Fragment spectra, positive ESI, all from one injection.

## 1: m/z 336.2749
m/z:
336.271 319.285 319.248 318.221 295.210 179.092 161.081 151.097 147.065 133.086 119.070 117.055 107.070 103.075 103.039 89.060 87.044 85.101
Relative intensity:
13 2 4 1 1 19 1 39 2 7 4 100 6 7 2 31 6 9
Ion C17H38NO5+, likely [M+NH4]+ of C17H34O5; structure open. RT = 10.9 min.
Fragment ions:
- 85.101 = C6H13+
- 87.044 = C4H7O2+
- 103.075 = C5H11O2+
- 107.070 = C4H11O3+
- 117.055 = C5H9O3+
- 151.097 = C6H15O4+
- 179.092 = C7H15O5+
- 319.248 = C17H35O5+ (NH3 lost)
Possible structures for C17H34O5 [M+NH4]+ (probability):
- methyl 2-[2-(2-decoxyethoxy)ethoxy]acetate, CCCCCCCCCCOCCOCCOCC(=O)OC: 0.22
- other: 0.78

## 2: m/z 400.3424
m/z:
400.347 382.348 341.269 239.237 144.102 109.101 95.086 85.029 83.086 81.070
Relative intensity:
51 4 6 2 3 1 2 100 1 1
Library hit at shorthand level: CAR 16:0 | C23H45NO4 | [M+H]+. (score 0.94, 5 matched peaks). RT = 10.1 min.
Fragment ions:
- 83.086 = C6H11+
- 85.029 = C4H5O2+
- 95.086 = C7H11+
- 144.102 = C7H14NO2+
- 239.237 = C16H31O+
- 341.269 = C20H37O4+ (C3H9N lost)
- 400.347 = C23H46NO4+ precursor

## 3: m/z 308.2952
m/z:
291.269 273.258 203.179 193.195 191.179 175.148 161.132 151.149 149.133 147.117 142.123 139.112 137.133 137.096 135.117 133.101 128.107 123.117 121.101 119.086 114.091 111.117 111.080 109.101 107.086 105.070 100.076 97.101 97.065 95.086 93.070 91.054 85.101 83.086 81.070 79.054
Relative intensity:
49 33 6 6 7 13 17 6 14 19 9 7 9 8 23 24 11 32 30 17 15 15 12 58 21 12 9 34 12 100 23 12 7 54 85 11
Ion formula C20H38NO+; adduct and structure open. RT = 11.5 min.
Fragment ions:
- 79.054 = C6H7+
- 81.070 = C6H9+
- 83.086 = C6H11+
- 85.101 = C6H13+
- 91.054 = C7H7+
- 93.070 = C7H9+
- 95.086 = C7H11+
- 97.065 = C6H9O+
- 97.101 = C7H13+
- 100.076 = C5H10NO+
- 105.070 = C8H9+
- 107.086 = C8H11+
- 109.101 = C8H13+
- 111.080 = C7H11O+
- 111.117 = C8H15+
- 114.091 = C6H12NO+
- 119.086 = C9H11+
- 121.101 = C9H13+
- 123.117 = C9H15+
- 128.107 = C7H14NO+
- 133.101 = C10H13+
- 135.117 = C10H15+
- 137.096 = C9H13O+
- 137.133 = C10H17+
- 139.112 = C9H15O+
- 142.123 = C8H16NO+
- 147.117 = C11H15+
- 149.133 = C11H17+
- 151.149 = C11H19+
- 161.132 = C12H17+
- 191.179 = C14H23+
- 193.195 = C14H25+
- 273.258 = C20H33+ (H2O + NH3 lost)
- 291.269 = C20H35O+ (NH3 lost)

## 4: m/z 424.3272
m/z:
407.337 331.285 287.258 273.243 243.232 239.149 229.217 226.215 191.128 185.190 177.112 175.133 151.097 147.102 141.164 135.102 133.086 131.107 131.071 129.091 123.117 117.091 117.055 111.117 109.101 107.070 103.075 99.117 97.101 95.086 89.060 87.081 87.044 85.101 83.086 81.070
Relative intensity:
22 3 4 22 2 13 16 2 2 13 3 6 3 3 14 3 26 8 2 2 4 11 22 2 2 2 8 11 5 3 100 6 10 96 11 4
Ion C21H46NO7+, likely [M+NH4]+ of C21H42O7; structure open. Likely class: Carboxylic acids and derivatives. RT = 10.9 min.
Fragment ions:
- 81.070 = C6H9+
- 83.086 = C6H11+
- 85.101 = C6H13+
- 87.044 = C4H7O2+
- 87.081 = C5H11O+
- 89.060 = C4H9O2+
- 97.101 = C7H13+
- 99.117 = C7H15+
- 103.075 = C5H11O2+
- 117.055 = C5H9O3+
- 117.091 = C6H13O2+
- 131.107 = C7H15O2+
- 133.086 = C6H13O3+
- 141.164 = C10H21+
- 175.133 = C9H19O3+
- 185.190 = C12H25O+
- 229.217 = C14H29O2+
- 239.149 = C10H23O6+
- 273.243 = C16H33O3+
- 287.258 = C17H35O3+
Possible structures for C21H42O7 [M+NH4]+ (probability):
- CCCCCCCCCCCOCCOCCOCCOCCOCC(=O)O: 0.34
- CCCCCCCCCCCOC(=O)COCCOCCOCCOCCO (in silico): 0.03
- other: 0.63

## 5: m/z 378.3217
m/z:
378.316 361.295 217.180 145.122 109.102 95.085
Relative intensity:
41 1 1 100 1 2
Ion formula probably C20H44NO5+. RT = 10.4 min.
Fragment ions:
- 145.122 = C8H17O2+

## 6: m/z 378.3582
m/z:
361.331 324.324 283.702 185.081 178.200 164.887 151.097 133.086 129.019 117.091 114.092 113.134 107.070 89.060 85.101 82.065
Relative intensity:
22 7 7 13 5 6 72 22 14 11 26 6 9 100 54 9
Ion formula C21H48NO4+; adduct and structure open. RT = 11.7 min.
Fragment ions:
- 85.101 = C6H13+
- 107.070 = C4H11O3+
- 117.091 = C6H13O2+
- 151.097 = C6H15O4+
- 361.331 = C21H45O4+ (NH3 lost)

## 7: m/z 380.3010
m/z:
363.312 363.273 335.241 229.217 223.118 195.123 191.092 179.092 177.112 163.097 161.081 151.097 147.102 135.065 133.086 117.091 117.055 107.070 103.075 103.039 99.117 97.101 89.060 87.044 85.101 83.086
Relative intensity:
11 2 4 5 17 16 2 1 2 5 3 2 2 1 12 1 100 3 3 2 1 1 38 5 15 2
Ion C19H42NO6+, likely [M+NH4]+ of C19H38O6; structure open. RT = 10.9 min.
Fragment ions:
- 85.101 = C6H13+
- 87.044 = C4H7O2+
- 89.060 = C4H9O2+
- 117.055 = C5H9O3+
- 133.086 = C6H13O3+
- 163.097 = C7H15O4+
- 195.123 = C8H19O5+
- 223.118 = C9H19O6+
- 229.217 = C14H29O2+
Possible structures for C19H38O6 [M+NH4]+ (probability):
- methyl 2-[2-[2-(2-decoxyethoxy)ethoxy]ethoxy]acetate, CCCCCCCCCCOCCOCCOCCOCC(=O)OC: 0.46
- other: 0.54

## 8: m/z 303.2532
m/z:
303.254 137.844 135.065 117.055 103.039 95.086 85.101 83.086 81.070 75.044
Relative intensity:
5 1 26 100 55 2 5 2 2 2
Ion C17H35O4+, likely [M+H]+ of C17H34O4; structure open. RT = 11.3 min.
Fragment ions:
- 85.101 = C6H13+
- 103.039 = C4H7O3+
- 117.055 = C5H9O3+
- 135.065 = C5H11O4+
- 303.254 = C17H35O4+ precursor

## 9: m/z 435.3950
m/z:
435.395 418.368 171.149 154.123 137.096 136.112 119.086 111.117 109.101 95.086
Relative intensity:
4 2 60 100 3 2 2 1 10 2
Ion formula C27H51N2O2+; adduct and structure open. RT = 11.3 min.
Fragment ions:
- 109.101 = C8H13+
- 154.123 = C9H16NO+
- 171.149 = C9H19N2O+
- 435.395 = C27H51N2O2+ precursor

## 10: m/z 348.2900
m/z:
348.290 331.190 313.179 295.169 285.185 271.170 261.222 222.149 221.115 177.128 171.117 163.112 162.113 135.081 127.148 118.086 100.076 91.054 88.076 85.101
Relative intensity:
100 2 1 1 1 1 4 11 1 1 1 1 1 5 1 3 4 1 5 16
Ion formula C22H38NO2+; adduct and structure open. Likely class: Benzene and substituted derivatives. RT = 9.3 min.
Fragment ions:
- 85.101 = C6H13+
- 88.076 = C4H10NO+
- 100.076 = C5H10NO+
- 118.086 = C5H12NO2+
- 127.148 = C9H19+
- 135.081 = C9H11O+
- 171.117 = C13H15+
- 177.128 = C12H17O+
- 222.149 = C13H20NO2+
- 261.222 = C18H29O+ (C4H9NO lost)
- 348.290 = C22H38NO2+ precursor

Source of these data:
Source given for the study: environmental samples
MS platform: Q Exactive
Study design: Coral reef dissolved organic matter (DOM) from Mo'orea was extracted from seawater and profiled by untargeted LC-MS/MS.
Method: Q Exactive LC-MS/MS, PPL extract
Setting: coral reef, Mo'orea
Material: seawater DOM (PPL extract)
Dataset: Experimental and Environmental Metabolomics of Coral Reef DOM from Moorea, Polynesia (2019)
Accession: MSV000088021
